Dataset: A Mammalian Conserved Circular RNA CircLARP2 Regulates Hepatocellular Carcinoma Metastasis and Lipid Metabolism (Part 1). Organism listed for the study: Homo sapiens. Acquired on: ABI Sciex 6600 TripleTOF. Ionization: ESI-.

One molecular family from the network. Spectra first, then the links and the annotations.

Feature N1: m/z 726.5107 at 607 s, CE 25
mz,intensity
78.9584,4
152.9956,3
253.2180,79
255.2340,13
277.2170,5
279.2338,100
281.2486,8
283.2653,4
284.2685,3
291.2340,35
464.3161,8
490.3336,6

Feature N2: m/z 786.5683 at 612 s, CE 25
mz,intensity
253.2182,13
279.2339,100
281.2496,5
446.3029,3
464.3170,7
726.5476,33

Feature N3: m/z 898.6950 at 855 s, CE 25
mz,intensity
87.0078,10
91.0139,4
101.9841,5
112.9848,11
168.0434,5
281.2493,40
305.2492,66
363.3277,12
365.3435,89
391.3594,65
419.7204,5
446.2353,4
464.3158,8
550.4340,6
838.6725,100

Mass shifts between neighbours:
N3 vs N2: delta m/z 112.1266, +C8H16
N2 vs N1: delta m/z 60.0577, +C3H8O

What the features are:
N2: Lipid PC O-34:3 (C42H80NO7P, [M+HCOO]-); chains and positions are not fixed. Confidence 0.97.
N3: Ion formula C51H97NO9P-; adduct and structure open. Class: Glycerophospholipids.
N1: [M-H]- of PE 16:0_19:3, C40H74NO8P (rule-based lipid annotation).
